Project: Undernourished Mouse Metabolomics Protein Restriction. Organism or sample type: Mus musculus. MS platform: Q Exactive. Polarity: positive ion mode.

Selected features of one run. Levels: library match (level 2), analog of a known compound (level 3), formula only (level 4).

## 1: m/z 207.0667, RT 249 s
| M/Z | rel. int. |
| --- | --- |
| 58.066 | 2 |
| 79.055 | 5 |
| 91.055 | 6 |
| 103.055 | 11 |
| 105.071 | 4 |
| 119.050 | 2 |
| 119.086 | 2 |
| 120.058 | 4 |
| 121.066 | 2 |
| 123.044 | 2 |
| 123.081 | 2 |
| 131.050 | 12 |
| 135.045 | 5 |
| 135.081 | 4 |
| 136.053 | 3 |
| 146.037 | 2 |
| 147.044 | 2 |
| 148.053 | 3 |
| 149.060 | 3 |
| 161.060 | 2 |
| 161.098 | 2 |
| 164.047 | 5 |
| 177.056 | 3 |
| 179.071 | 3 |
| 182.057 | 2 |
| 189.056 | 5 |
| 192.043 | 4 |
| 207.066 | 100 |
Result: The ion is C11H11O4+. (p = 1.00).
Fragment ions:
  m/z 79.055 C6H7+
  m/z 91.055 C7H7+
  m/z 103.055 C8H7+
  m/z 105.071 C8H9+
  m/z 119.050 C8H7O+ (C3H4O3 lost)
  m/z 119.086 C9H11+ (C2O4 lost)
  m/z 120.058 C8H8O+•
  m/z 121.066 C8H9O+ (C3H2O3 lost)
  m/z 123.044 C7H7O2+ (C4H4O2 lost)
  m/z 123.081 C8H11O+ (C3O3 lost)
  m/z 131.050 C9H7O+ (C2H4O3 lost)
  m/z 135.045 C8H7O2+ (C3H4O2 lost)
  m/z 135.081 C9H11O+ (C2O3 lost)
  m/z 136.053 C8H8O2+•
  m/z 146.037 C9H6O2+•
  m/z 147.044 C9H7O2+ (C2H4O2 lost)
  m/z 148.053 C9H8O2+•
  m/z 149.060 C9H9O2+ (C2H2O2 lost)
  m/z 161.060 C10H9O2+ (CH2O2 lost)
  m/z 164.047 C9H8O3+•
  m/z 177.056 C10H9O3+ (CH2O lost)
  m/z 179.071 C10H11O3+ (CO lost)
  m/z 182.057 C9H10O4+•
  m/z 189.056 C11H9O3+ (H2O lost)
  m/z 192.043 C10H8O4+•
  m/z 207.066 C11H11O4+ (precursor)

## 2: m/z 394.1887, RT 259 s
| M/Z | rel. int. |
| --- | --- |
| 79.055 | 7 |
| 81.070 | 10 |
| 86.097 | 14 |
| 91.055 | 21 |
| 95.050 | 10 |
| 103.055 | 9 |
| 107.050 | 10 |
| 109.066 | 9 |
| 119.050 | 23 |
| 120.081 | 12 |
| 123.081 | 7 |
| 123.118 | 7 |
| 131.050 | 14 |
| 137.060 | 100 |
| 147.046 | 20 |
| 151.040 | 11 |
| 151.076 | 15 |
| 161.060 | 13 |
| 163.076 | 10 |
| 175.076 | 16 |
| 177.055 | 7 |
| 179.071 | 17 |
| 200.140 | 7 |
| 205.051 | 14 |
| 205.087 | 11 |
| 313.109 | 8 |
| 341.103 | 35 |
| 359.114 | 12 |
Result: C20H28NO7+; most likely C20H24O7 as [M+NH4]+. No structure assigned. (p = 0.98).
Ranked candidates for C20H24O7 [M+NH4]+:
  COc1cc(C(O)C(CO)Oc2ccc(C=CCO)cc2OC)ccc1O (0.44)
  COc1cc(C=CCO)cc(OC(CO)C(O)c2ccc(O)c(OC)c2)c1 (0.06)
  COc1cc(C(O)C(CO)Oc2cccc(OC)c2C=CCO)ccc1O (0.03)
  none of these (0.47)
Fragment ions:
  m/z 79.055 C6H7+
  m/z 81.070 C6H9+
  m/z 91.055 C7H7+
  m/z 95.050 C6H7O+
  m/z 103.055 C8H7+
  m/z 107.050 C7H7O+
  m/z 109.066 C7H9O+
  m/z 119.050 C8H7O+
  m/z 123.081 C8H11O+
  m/z 123.118 C9H15+
  m/z 131.050 C9H7O+
  m/z 137.060 C8H9O2+
  m/z 147.046 C9H7O2+
  m/z 151.040 C8H7O3+
  m/z 151.076 C9H11O2+
  m/z 161.060 C10H9O2+
  m/z 163.076 C10H11O2+
  m/z 175.076 C11H11O2+
  m/z 177.055 C10H9O3+
  m/z 179.071 C10H11O3+
  m/z 205.051 C11H9O4+
  m/z 205.087 C12H13O3+
  m/z 313.109 C18H17O5+ (C2H11NO2 lost)

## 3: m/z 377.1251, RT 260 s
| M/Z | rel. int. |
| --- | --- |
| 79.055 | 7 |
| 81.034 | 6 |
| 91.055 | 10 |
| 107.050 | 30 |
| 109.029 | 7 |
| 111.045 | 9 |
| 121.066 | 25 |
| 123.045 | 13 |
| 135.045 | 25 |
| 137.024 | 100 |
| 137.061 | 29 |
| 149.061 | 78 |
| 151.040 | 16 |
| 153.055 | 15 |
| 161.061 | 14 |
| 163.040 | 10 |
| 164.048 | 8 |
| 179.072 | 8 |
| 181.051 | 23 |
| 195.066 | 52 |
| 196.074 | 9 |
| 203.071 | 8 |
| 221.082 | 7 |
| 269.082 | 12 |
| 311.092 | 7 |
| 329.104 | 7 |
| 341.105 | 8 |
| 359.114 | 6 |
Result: C19H21O8+; most likely C19H20O8 as [M+H]+. No structure assigned. (p = 0.84).
Fragment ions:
  m/z 79.055 C6H7+
  m/z 81.034 C5H5O+
  m/z 91.055 C7H7+
  m/z 107.050 C7H7O+
  m/z 109.029 C6H5O2+
  m/z 111.045 C6H7O2+
  m/z 121.066 C8H9O+
  m/z 123.045 C7H7O2+
  m/z 135.045 C8H7O2+
  m/z 137.024 C7H5O3+
  m/z 137.061 C8H9O2+
  m/z 149.061 C9H9O2+
  m/z 151.040 C8H7O3+
  m/z 153.055 C8H9O3+
  m/z 161.061 C10H9O2+
  m/z 163.040 C9H7O3+
  m/z 179.072 C10H11O3+
  m/z 181.051 C9H9O4+
  m/z 195.066 C10H11O4+
  m/z 203.071 C12H11O3+
  m/z 221.082 C12H13O4+
  m/z 269.082 C16H13O4+
  m/z 311.092 C18H15O5+ (CH6O3 lost)
  m/z 329.104 C18H17O6+ (CH4O2 lost)
  m/z 341.105 C19H17O6+ (2 H2O lost)
  m/z 359.114 C19H19O7+ (H2O lost)

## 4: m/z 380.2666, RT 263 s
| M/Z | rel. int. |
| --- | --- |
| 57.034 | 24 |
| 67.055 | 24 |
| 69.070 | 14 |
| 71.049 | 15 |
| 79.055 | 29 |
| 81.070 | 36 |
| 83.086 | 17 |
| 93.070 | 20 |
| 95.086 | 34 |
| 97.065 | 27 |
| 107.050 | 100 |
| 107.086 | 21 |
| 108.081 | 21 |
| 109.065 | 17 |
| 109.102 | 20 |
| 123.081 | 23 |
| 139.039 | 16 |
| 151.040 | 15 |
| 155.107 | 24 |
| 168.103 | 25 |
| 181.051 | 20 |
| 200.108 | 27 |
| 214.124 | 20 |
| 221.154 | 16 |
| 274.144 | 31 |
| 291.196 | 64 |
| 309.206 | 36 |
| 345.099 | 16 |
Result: The ion is C18H38NO7+. (p = 0.98).
Fragment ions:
  m/z 57.034 C3H5O+
  m/z 67.055 C5H7+
  m/z 69.070 C5H9+
  m/z 71.049 C4H7O+
  m/z 79.055 C6H7+
  m/z 81.070 C6H9+
  m/z 83.086 C6H11+
  m/z 93.070 C7H9+
  m/z 95.086 C7H11+
  m/z 97.065 C6H9O+
  m/z 107.050 C7H7O+
  m/z 107.086 C8H11+
  m/z 109.065 C7H9O+
  m/z 109.102 C8H13+
  m/z 123.081 C8H11O+
  m/z 139.039 C7H7O3+
  m/z 151.040 C8H7O3+
  m/z 155.107 C9H15O2+
  m/z 168.103 C9H14NO2+
  m/z 181.051 C9H9O4+
  m/z 200.108 C13H14NO+
  m/z 291.196 C18H27O3+ (H11NO4 lost)
  m/z 309.206 C18H29O4+ (H9NO3 lost)

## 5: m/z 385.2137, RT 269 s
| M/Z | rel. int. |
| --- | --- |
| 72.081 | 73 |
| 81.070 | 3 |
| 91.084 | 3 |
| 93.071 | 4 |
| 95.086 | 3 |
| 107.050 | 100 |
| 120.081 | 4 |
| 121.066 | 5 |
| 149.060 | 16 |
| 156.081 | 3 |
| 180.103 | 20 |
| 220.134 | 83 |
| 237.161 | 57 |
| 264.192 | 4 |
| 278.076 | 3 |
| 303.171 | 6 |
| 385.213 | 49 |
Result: The ion is C22H29N2O4+. (p = 0.98).
Fragment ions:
  m/z 72.081 C4H10N+
  m/z 93.071 C7H9+
  m/z 107.050 C7H7O+
  m/z 120.081 C8H10N+
  m/z 121.066 C8H9O+
  m/z 149.060 C9H9O2+
  m/z 180.103 C10H14NO2+
  m/z 220.134 C13H18NO2+
  m/z 237.161 C13H21N2O2+
  m/z 303.171 C17H23N2O3+ (C5H6O lost)
  m/z 385.213 C22H29N2O4+ (precursor)

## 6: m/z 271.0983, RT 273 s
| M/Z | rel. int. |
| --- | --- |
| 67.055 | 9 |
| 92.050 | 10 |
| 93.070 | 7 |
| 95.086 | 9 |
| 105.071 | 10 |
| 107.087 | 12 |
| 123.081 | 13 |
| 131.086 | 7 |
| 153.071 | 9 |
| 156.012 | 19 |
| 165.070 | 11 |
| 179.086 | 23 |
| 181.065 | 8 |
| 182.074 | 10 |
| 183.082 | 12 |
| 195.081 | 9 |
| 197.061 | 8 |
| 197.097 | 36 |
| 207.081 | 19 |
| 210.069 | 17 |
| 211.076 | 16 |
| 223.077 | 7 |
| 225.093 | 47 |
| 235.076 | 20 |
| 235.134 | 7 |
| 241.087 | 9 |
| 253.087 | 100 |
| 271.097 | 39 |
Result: The ion is C16H15O4+. (p = 1.00).
Fragment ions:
  m/z 67.055 C5H7+
  m/z 93.070 C7H9+
  m/z 105.071 C8H9+
  m/z 107.087 C8H11+
  m/z 123.081 C8H11O+
  m/z 131.086 C10H11+
  m/z 153.071 C12H9+
  m/z 165.070 C13H9+
  m/z 179.086 C14H11+ (C2H4O4 lost)
  m/z 181.065 C13H9O+ (C3H6O3 lost)
  m/z 182.074 C13H10O+•
  m/z 183.082 C13H11O+ (C3H4O3 lost)
  m/z 195.081 C14H11O+ (C2H4O3 lost)
  m/z 197.061 C13H9O2+ (C3H6O2 lost)
  m/z 197.097 C14H13O+ (C2H2O3 lost)
  m/z 207.081 C15H11O+ (CH2O2 + H2O lost)
  m/z 210.069 C14H10O2+•
  m/z 211.076 C14H11O2+ (C2H4O2 lost)
  m/z 223.077 C15H11O2+ (CH4O2 lost)
  m/z 225.093 C15H13O2+ (CH2O2 lost)
  m/z 235.076 C16H11O2+ (2 H2O lost)
  m/z 241.087 C15H13O3+ (CH2O lost)
  m/z 253.087 C16H13O3+ (H2O lost)
  m/z 271.097 C16H15O4+ (precursor)

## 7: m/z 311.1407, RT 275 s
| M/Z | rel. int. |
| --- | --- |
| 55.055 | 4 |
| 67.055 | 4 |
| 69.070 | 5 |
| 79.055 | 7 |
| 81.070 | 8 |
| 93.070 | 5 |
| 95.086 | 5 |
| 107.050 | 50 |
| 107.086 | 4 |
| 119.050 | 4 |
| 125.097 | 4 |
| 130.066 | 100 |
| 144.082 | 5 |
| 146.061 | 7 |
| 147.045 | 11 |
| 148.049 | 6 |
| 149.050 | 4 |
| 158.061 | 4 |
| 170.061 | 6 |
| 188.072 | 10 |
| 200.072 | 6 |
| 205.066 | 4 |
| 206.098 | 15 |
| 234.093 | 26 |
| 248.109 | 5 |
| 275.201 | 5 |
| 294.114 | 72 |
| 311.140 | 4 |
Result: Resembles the [M+H]+ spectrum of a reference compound (O=C(O)C(Cc1c[nH]c2ccccc12)NCc1ccco1, m/z 285.1234); the precursor differs by +C2H2. 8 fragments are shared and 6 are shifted. So [M+H]+ of C18H18N2O3. The scaffold is a hypothesis.
Fragment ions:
  m/z 79.055 C6H7+
  m/z 107.050 C7H7O+
  m/z 130.066 C9H8N+
  m/z 144.082 C10H10N+
  m/z 146.061 C9H8NO+
  m/z 158.061 C10H8NO+
  m/z 188.072 C11H10NO2+
  m/z 200.072 C12H10NO2+
  m/z 206.098 C15H12N+
  m/z 234.093 C16H12NO+ (C2H7NO2 lost)
  m/z 248.109 C17H14NO+ (CH5NO2 lost)
  m/z 294.114 C18H16NO3+ (NH3 lost)
  m/z 311.140 C18H19N2O3+ (precursor)

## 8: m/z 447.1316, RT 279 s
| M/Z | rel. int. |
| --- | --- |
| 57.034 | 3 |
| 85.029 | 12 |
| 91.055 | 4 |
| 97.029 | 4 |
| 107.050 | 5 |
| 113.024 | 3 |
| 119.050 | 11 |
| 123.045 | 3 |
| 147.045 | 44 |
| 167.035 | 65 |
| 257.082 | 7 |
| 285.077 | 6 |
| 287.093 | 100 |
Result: C22H23O10+; most likely C22H22O10 as [M+H]+. No structure assigned. Class: Flavonoids. (p = 0.99).
Fragment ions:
  m/z 85.029 C4H5O2+
  m/z 107.050 C7H7O+
  m/z 119.050 C8H7O+
  m/z 147.045 C9H7O2+
  m/z 167.035 C8H7O4+
  m/z 257.082 C15H13O4+
  m/z 285.077 C16H13O5+
  m/z 287.093 C16H15O5+

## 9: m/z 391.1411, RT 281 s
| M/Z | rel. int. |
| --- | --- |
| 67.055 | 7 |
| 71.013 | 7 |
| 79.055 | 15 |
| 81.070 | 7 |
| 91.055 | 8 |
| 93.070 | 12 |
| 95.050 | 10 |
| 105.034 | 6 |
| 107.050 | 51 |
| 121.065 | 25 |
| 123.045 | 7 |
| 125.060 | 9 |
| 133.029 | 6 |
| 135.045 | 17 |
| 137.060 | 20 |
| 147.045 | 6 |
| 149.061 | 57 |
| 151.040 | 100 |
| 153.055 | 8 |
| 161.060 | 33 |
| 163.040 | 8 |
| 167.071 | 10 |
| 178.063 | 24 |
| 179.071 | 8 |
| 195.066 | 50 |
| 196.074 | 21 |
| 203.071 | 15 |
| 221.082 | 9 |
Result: C20H23O8+; most likely C20H22O8 as [M+H]+. No structure assigned. (p = 0.80).
Fragment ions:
  m/z 67.055 C5H7+
  m/z 71.013 C3H3O2+
  m/z 79.055 C6H7+
  m/z 81.070 C6H9+
  m/z 91.055 C7H7+
  m/z 93.070 C7H9+
  m/z 95.050 C6H7O+
  m/z 105.034 C7H5O+
  m/z 107.050 C7H7O+
  m/z 121.065 C8H9O+
  m/z 123.045 C7H7O2+
  m/z 125.060 C7H9O2+
  m/z 133.029 C8H5O2+
  m/z 135.045 C8H7O2+
  m/z 137.060 C8H9O2+
  m/z 147.045 C9H7O2+
  m/z 149.061 C9H9O2+
  m/z 151.040 C8H7O3+
  m/z 153.055 C8H9O3+
  m/z 161.060 C10H9O2+
  m/z 163.040 C9H7O3+
  m/z 167.071 C9H11O3+
  m/z 178.063 C10H10O3+•
  m/z 179.071 C10H11O3+
  m/z 195.066 C10H11O4+
  m/z 196.074 C10H12O4+•
  m/z 203.071 C12H11O3+
  m/z 221.082 C12H13O4+

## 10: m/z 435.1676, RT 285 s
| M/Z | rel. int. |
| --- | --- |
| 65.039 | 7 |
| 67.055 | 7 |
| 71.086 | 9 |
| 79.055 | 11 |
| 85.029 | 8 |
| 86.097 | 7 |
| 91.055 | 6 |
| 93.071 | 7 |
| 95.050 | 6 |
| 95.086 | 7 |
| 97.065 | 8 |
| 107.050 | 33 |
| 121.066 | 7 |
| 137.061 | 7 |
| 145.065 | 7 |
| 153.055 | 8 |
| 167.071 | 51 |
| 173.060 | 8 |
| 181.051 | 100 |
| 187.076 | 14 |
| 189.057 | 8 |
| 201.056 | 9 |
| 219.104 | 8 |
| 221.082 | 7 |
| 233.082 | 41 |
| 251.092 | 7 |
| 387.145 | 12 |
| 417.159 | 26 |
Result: C22H27O9+; most likely C22H26O9 as [M+H]+. No structure assigned. (p = 0.95).
Ranked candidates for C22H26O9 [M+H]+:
  Ciwujiatone, COc1cc(C(=O)C2COC(c3cc(OC)c(O)c(OC)c3)C2CO)cc(OC)c1O (0.45)
  none of these (0.55)
Fragment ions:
  m/z 65.039 C5H5+
  m/z 67.055 C5H7+
  m/z 71.086 C5H11+
  m/z 79.055 C6H7+
  m/z 85.029 C4H5O2+
  m/z 91.055 C7H7+
  m/z 93.071 C7H9+
  m/z 95.050 C6H7O+
  m/z 95.086 C7H11+
  m/z 97.065 C6H9O+
  m/z 107.050 C7H7O+
  m/z 121.066 C8H9O+
  m/z 137.061 C8H9O2+
  m/z 145.065 C10H9O+
  m/z 153.055 C8H9O3+
  m/z 167.071 C9H11O3+
  m/z 173.060 C11H9O2+
  m/z 181.051 C9H9O4+
  m/z 187.076 C12H11O2+
  m/z 201.056 C12H9O3+
  m/z 219.104 C13H15O3+
  m/z 221.082 C12H13O4+
  m/z 233.082 C13H13O4+
  m/z 251.092 C13H15O5+
  m/z 387.145 C21H23O7+ (CH4O2 lost)
  m/z 417.159 C22H25O8+ (H2O lost)

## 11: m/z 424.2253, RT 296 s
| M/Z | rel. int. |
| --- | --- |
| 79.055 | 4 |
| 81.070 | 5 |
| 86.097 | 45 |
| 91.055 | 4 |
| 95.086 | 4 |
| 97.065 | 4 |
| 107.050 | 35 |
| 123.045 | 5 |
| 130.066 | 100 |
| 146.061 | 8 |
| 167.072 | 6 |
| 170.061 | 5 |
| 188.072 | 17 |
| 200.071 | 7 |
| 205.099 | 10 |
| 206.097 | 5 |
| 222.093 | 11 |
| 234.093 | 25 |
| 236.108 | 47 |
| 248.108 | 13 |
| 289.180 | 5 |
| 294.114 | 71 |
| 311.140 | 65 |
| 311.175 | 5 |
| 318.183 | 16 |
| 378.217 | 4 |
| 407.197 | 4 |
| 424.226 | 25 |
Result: C24H30N3O4+; most likely C24H29N3O4 as [M+H]+. No structure assigned. (p = 0.96).
Fragment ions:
  m/z 79.055 C6H7+
  m/z 81.070 C6H9+
  m/z 86.097 C5H12N+
  m/z 91.055 C7H7+
  m/z 107.050 C7H7O+
  m/z 123.045 C7H7O2+
  m/z 130.066 C9H8N+
  m/z 146.061 C9H8NO+
  m/z 167.072 C9H11O3+
  m/z 170.061 C11H8NO+
  m/z 188.072 C11H10NO2+
  m/z 200.071 C12H10NO2+
  m/z 205.099 C11H13N2O2+
  m/z 206.097 C15H12N+
  m/z 222.093 C15H12NO+
  m/z 234.093 C16H12NO+
  m/z 236.108 C16H14NO+
  m/z 248.108 C17H14NO+
  m/z 294.114 C18H16NO3+
  m/z 311.140 C18H19N2O3+
  m/z 311.175 C19H23N2O2+
  m/z 318.183 C17H24N3O3+
  m/z 424.226 C24H30N3O4+ (precursor)

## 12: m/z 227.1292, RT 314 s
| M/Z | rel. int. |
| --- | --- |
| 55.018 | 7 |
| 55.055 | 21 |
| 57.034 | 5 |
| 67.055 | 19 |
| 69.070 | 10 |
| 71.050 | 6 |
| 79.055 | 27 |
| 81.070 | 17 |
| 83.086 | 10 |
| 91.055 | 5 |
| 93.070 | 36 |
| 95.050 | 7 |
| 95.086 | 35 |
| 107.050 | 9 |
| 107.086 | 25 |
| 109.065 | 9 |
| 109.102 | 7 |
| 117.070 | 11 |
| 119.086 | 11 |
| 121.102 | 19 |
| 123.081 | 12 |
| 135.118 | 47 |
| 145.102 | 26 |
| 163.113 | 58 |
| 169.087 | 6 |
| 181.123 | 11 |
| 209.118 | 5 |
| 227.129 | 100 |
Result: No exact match. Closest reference: Dihydroactinidiolide, CC1(C)CCCC2(C)OC(=O)C=C12 ([M+H]+ 181.1223), shifted by +46.0055 (+CH2O2). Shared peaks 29, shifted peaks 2. That gives C12H18O4 ([M+H]+). The scaffold is a hypothesis.
Fragment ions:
  m/z 55.018 C3H3O+
  m/z 55.055 C4H7+
  m/z 67.055 C5H7+
  m/z 69.070 C5H9+
  m/z 79.055 C6H7+
  m/z 81.070 C6H9+
  m/z 91.055 C7H7+
  m/z 93.070 C7H9+
  m/z 95.050 C6H7O+
  m/z 95.086 C7H11+
  m/z 107.050 C7H7O+
  m/z 107.086 C8H11+
  m/z 109.065 C7H9O+
  m/z 109.102 C8H13+
  m/z 117.070 C9H9+
  m/z 119.086 C9H11+
  m/z 121.102 C9H13+
  m/z 123.081 C8H11O+
  m/z 135.118 C10H15+ (C2H4O4 lost)
  m/z 145.102 C11H13+ (CH6O4 lost)
  m/z 163.113 C11H15O+ (CH2O2 + H2O lost)
  m/z 169.087 C9H13O3+ (C3H6O lost)
  m/z 181.123 C11H17O2+ (CH2O2 lost)
  m/z 209.118 C12H17O3+ (H2O lost)
  m/z 227.129 C12H19O4+ (precursor)

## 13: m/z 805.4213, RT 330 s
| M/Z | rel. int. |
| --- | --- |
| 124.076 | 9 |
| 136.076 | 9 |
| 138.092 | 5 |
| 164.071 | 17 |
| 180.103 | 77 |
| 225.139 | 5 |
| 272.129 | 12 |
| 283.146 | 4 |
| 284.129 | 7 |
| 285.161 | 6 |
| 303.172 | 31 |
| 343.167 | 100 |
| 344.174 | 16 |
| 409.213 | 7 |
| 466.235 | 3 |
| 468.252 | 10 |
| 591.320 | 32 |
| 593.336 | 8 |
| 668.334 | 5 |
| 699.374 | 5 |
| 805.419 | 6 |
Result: No confident match or formula.

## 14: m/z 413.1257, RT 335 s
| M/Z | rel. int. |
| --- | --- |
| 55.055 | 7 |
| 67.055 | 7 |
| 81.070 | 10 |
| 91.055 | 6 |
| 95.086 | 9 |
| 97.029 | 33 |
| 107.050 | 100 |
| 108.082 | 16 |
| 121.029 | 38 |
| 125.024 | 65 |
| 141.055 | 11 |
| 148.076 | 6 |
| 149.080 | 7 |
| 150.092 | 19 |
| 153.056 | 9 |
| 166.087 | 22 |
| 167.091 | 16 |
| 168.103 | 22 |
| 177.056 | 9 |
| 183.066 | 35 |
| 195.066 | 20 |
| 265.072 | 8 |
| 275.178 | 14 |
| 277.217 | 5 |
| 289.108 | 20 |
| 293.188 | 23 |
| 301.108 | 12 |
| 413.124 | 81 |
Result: C22H21O8+; most likely C22H20O8 as [M+H]+. No structure assigned. (p = 0.90).
Fragment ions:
  m/z 55.055 C4H7+
  m/z 67.055 C5H7+
  m/z 81.070 C6H9+
  m/z 91.055 C7H7+
  m/z 95.086 C7H11+
  m/z 97.029 C5H5O2+
  m/z 107.050 C7H7O+
  m/z 121.029 C7H5O2+
  m/z 125.024 C6H5O3+
  m/z 141.055 C7H9O3+
  m/z 153.056 C8H9O3+
  m/z 177.056 C10H9O3+
  m/z 183.066 C9H11O4+
  m/z 195.066 C10H11O4+
  m/z 265.072 C13H13O6+
  m/z 289.108 C16H17O5+
  m/z 301.108 C17H17O5+
  m/z 413.124 C22H21O8+ (precursor)

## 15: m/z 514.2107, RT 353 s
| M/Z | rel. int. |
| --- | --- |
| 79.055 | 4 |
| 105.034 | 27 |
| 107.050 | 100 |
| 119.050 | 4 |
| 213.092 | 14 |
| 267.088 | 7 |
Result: C27H32NO9+; most likely C27H28O9 as [M+NH4]+. No structure assigned. Class: Organooxygen compounds. (p = 0.99).
Fragment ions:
  m/z 105.034 C7H5O+
  m/z 107.050 C7H7O+
  m/z 213.092 C14H13O2+
  m/z 267.088 C13H15O6+

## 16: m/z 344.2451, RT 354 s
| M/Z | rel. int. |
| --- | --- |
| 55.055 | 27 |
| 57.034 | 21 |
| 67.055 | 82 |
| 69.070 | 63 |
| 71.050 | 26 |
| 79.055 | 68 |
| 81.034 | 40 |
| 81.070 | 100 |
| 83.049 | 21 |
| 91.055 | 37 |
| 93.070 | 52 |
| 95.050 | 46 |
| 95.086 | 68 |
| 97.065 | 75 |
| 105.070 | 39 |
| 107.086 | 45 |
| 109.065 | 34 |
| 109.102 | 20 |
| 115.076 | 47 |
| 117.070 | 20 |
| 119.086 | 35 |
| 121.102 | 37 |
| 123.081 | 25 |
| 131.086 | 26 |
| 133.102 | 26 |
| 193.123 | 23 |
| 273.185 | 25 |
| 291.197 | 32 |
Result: C18H34NO5+; most likely C18H30O5 as [M+NH4]+. No structure assigned. (p = 0.97).
Fragment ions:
  m/z 55.055 C4H7+
  m/z 57.034 C3H5O+
  m/z 67.055 C5H7+
  m/z 69.070 C5H9+
  m/z 71.050 C4H7O+
  m/z 79.055 C6H7+
  m/z 81.034 C5H5O+
  m/z 81.070 C6H9+
  m/z 83.049 C5H7O+
  m/z 91.055 C7H7+
  m/z 93.070 C7H9+
  m/z 95.050 C6H7O+
  m/z 95.086 C7H11+
  m/z 97.065 C6H9O+
  m/z 105.070 C8H9+
  m/z 107.086 C8H11+
  m/z 109.065 C7H9O+
  m/z 109.102 C8H13+
  m/z 115.076 C6H11O2+
  m/z 117.070 C9H9+
  m/z 119.086 C9H11+
  m/z 121.102 C9H13+
  m/z 123.081 C8H11O+
  m/z 131.086 C10H11+
  m/z 133.102 C10H13+
  m/z 273.185 C18H25O2+ (H9NO3 lost)
  m/z 291.197 C18H27O3+ (2 H2O + NH3 lost)

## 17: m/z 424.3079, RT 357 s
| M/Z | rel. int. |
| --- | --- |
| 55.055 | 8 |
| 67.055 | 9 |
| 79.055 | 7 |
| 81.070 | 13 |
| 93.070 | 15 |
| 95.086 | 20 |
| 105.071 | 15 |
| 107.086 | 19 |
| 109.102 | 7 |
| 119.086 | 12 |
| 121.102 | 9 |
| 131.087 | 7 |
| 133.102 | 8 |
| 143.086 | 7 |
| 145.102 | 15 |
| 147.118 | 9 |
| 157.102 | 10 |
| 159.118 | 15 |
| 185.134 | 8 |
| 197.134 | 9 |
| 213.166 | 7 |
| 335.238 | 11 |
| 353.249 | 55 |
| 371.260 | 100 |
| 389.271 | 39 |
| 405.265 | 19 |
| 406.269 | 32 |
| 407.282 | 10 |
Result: C24H42NO5+; most likely C24H38O5 as [M+NH4]+. No structure assigned. (p = 0.99).
Ranked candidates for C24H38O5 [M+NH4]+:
  3-alpha-7-beta-12-keto, CC(CCC(=O)O)C1CCC2C3C(O)CC4CC(O)CCC4(C)C3CC(=O)C12C (0.30)
  CC(CCC(=O)O)C1CC(O)C2=C3CCC4CC(O)CCC4(C)C3CC(O)C21C (0.05)
  none of these (0.65)
Fragment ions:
  m/z 55.055 C4H7+
  m/z 67.055 C5H7+
  m/z 79.055 C6H7+
  m/z 81.070 C6H9+
  m/z 93.070 C7H9+
  m/z 95.086 C7H11+
  m/z 105.071 C8H9+
  m/z 107.086 C8H11+
  m/z 109.102 C8H13+
  m/z 119.086 C9H11+
  m/z 121.102 C9H13+
  m/z 131.087 C10H11+
  m/z 133.102 C10H13+
  m/z 143.086 C11H11+
  m/z 145.102 C11H13+
  m/z 147.118 C11H15+
  m/z 157.102 C12H13+
  m/z 159.118 C12H15+
  m/z 185.134 C14H17+
  m/z 197.134 C15H17+
  m/z 213.166 C16H21+
  m/z 335.238 C24H31O+ (H11NO4 lost)
  m/z 353.249 C24H33O2+ (H9NO3 lost)
  m/z 371.260 C24H35O3+ (2 H2O + NH3 lost)
  m/z 389.271 C24H37O4+ (H2O + NH3 lost)
  m/z 407.282 C24H39O5+ (NH3 lost)

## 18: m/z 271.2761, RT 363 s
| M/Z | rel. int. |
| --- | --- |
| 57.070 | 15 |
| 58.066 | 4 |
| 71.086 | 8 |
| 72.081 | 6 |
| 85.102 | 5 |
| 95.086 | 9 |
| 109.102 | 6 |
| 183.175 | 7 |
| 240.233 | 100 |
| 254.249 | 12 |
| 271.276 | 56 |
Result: The ion is C16H35N2O+. (p = 1.00).
Fragment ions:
  m/z 57.070 C4H9+
  m/z 71.086 C5H11+
  m/z 72.081 C4H10N+
  m/z 85.102 C6H13+
  m/z 95.086 C7H11+
  m/z 109.102 C8H13+
  m/z 183.175 C12H23O+ (C4H12N2 lost)
  m/z 240.233 C15H30NO+ (CH5N lost)
  m/z 254.249 C16H32NO+ (NH3 lost)
  m/z 271.276 C16H35N2O+ (precursor)

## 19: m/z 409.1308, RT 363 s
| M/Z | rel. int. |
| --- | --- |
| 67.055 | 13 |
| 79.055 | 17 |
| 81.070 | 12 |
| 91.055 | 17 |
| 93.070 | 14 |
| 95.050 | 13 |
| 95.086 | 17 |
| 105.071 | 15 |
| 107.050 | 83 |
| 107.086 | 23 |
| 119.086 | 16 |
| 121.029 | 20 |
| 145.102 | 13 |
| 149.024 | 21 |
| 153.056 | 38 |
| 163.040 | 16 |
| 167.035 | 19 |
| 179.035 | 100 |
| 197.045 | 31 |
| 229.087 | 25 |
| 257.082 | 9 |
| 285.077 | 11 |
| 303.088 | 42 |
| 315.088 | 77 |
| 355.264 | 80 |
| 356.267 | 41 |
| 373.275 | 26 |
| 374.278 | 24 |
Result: C23H21O7+; most likely C23H20O7 as [M+H]+. No structure assigned. (p = 0.94).
Fragment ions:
  m/z 67.055 C5H7+
  m/z 79.055 C6H7+
  m/z 81.070 C6H9+
  m/z 91.055 C7H7+
  m/z 93.070 C7H9+
  m/z 95.050 C6H7O+
  m/z 95.086 C7H11+
  m/z 105.071 C8H9+
  m/z 107.050 C7H7O+
  m/z 107.086 C8H11+
  m/z 119.086 C9H11+
  m/z 121.029 C7H5O2+
  m/z 145.102 C11H13+
  m/z 149.024 C8H5O3+
  m/z 153.056 C8H9O3+
  m/z 163.040 C9H7O3+
  m/z 167.035 C8H7O4+
  m/z 179.035 C9H7O4+
  m/z 197.045 C9H9O5+
  m/z 229.087 C14H13O3+
  m/z 257.082 C15H13O4+
  m/z 285.077 C16H13O5+
  m/z 303.088 C16H15O6+
  m/z 315.088 C17H15O6+ (C6H6O lost)

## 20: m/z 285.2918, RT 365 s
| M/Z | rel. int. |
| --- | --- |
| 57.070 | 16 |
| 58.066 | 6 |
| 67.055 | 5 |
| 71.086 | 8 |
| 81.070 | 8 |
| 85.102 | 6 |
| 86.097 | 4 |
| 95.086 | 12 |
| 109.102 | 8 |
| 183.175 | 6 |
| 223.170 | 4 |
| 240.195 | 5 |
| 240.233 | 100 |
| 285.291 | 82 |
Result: C17H36N2O, [M+H]+: N-[3-(Dimethylamino)propyl]dodecanamide or an isomer (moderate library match). C(CCN(C)C)NC(=O)CCCCCCCCCCC Branching and double-bond position are not determined by this spectrum.
Fragment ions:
  m/z 57.070 C4H9+
  m/z 58.066 C3H8N+
  m/z 67.055 C5H7+
  m/z 71.086 C5H11+
  m/z 81.070 C6H9+
  m/z 85.102 C6H13+
  m/z 86.097 C5H12N+
  m/z 95.086 C7H11+
  m/z 109.102 C8H13+
  m/z 183.175 C12H23O+
  m/z 240.233 C15H30NO+ (C2H7N lost)
  m/z 285.291 C17H37N2O+ (precursor)

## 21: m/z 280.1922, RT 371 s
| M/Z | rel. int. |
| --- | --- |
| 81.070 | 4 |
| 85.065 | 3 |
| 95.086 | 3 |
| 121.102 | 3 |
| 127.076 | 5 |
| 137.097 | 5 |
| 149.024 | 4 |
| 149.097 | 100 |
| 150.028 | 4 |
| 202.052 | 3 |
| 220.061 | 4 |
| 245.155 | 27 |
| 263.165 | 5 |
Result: The ion is C16H26NO3+. (p = 1.00).
Fragment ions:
  m/z 127.076 C7H11O2+
  m/z 137.097 C9H13O+
  m/z 149.097 C10H13O+
  m/z 245.155 C16H21O2+ (H2O + NH3 lost)
  m/z 263.165 C16H23O3+ (NH3 lost)

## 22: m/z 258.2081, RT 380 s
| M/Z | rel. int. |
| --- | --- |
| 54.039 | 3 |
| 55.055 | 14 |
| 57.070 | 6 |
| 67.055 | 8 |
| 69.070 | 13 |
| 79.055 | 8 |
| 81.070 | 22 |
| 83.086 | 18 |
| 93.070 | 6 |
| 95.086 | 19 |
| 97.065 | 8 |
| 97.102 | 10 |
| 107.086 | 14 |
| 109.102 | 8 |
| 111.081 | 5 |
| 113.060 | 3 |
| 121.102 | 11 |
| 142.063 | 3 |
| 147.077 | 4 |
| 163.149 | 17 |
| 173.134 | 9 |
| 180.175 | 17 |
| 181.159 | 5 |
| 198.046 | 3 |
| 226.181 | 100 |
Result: C14H28NO3+; most likely C14H27NO3 as [M+H]+. No structure assigned. (p = 0.99).
Fragment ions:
  m/z 55.055 C4H7+
  m/z 57.070 C4H9+
  m/z 67.055 C5H7+
  m/z 69.070 C5H9+
  m/z 79.055 C6H7+
  m/z 81.070 C6H9+
  m/z 83.086 C6H11+
  m/z 93.070 C7H9+
  m/z 95.086 C7H11+
  m/z 97.065 C6H9O+
  m/z 97.102 C7H13+
  m/z 107.086 C8H11+
  m/z 109.102 C8H13+
  m/z 111.081 C7H11O+
  m/z 121.102 C9H13+
  m/z 163.149 C12H19+ (C2H9NO3 lost)
  m/z 173.134 C13H17+ (CH11NO3 lost)
  m/z 180.175 C12H22N+ (C2H6O3 lost)
  m/z 181.159 C12H21O+ (C2H7NO2 lost)
  m/z 226.181 C13H24NO2+ (CH4O lost)
